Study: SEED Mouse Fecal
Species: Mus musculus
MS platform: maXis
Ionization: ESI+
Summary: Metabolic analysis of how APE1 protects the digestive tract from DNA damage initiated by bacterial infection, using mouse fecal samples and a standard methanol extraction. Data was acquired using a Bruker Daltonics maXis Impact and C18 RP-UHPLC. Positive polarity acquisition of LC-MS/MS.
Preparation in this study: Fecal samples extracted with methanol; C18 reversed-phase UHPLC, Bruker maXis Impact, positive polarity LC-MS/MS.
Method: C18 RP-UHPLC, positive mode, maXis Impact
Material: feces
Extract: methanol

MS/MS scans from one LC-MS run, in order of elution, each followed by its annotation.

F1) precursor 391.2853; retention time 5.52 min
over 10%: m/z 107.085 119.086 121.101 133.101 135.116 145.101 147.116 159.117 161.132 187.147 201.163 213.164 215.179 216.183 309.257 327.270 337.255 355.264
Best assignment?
Level 2: 12-Ketolithocholic acid | C24H38O4 | [M+H]+ | CC(CCC(=O)O)C1CCC2C3CCC4CC(O)CCC4(C)C3CC(=O)C12C. (Lipids and lipid-like molecules / Steroids and steroid derivatives).
Peaks: 355.264 C24H35O2+; 337.255 C24H33O+; 327.270 C23H35O+; 309.257 C23H33+; 215.179 C16H23+; 213.164 C16H21+; 201.163 C15H21+; 187.147 C14H19+; 161.132 C12H17+; 159.117 C12H15+; 147.116 C11H15+; 145.101 C11H13+; 135.116 C10H15+; 133.101 C10H13+; 121.101 C9H13+; 119.086 C9H11+; 107.085 C8H11+

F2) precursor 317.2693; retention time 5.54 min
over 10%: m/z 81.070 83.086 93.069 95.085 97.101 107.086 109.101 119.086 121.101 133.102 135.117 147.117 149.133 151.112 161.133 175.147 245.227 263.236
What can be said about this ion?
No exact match. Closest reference: 8-hydroxy-8-(3-octyloxiran-2-yl)octanoic acid, CCCCCCCCC1OC1C(O)CCCCCCC(=O)O ([M+H]+ 315.2530), shifted by +2.0157 (+H2). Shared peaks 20, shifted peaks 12. Formula C18H36O4, [M+H]+. The link is tentative.
Peaks: 263.236 C18H31O+; 245.227 C18H29+; 161.133 C12H17+; 151.112 C10H15O+; 149.133 C11H17+; 147.117 C11H15+; 135.117 C10H15+; 133.102 C10H13+; 121.101 C9H13+; 119.086 C9H11+; 109.101 C8H13+; 107.086 C8H11+; 97.101 C7H13+; 95.085 C7H11+; 93.069 C7H9+; 83.086 C6H11+; 81.070 C6H9+

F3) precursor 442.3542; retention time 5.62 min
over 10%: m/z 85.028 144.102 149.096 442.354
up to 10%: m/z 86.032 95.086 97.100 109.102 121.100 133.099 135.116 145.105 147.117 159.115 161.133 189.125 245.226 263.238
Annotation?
Fragments are those of a acylcarnitine. Mass fits CAR 18:1;O, C25H47NO5, as [M+H]+.
Peaks: 442.354 C25H48NO5+ precursor; 263.238 C18H31O+; 189.125 C13H17O+; 161.133 C12H17+; 159.115 C12H15+; 149.096 C10H13O+; 147.117 C11H15+; 144.102 C7H14NO2+; 135.116 C10H15+; 133.099 C10H13+; 121.100 C9H13+; 109.102 C8H13+; 97.100 C7H13+; 95.086 C7H11+; 85.028 C4H5O2+

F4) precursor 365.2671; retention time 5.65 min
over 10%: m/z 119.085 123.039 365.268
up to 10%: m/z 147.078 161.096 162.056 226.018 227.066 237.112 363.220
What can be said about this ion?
Not annotated.

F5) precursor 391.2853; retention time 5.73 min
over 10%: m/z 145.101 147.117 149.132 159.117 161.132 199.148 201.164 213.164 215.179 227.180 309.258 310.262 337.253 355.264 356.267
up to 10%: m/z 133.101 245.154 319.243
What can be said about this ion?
Putatively 12-Ketolithocholic acid (C24H38O4, [M+H]+): CC(CCC(=O)O)C1CCC2C3CCC4CC(O)CCC4(C)C3CC(=O)C12C. (Steroids and steroid derivatives).
Peaks: 355.264 C24H35O2+; 337.253 C24H33O+; 319.243 C24H31+; 309.258 C23H33+; 245.154 C16H21O2+; 227.180 C17H23+; 215.179 C16H23+; 213.164 C16H21+; 201.164 C15H21+; 199.148 C15H19+; 161.132 C12H17+; 159.117 C12H15+; 149.132 C11H17+; 147.117 C11H15+; 145.101 C11H13+; 133.101 C10H13+
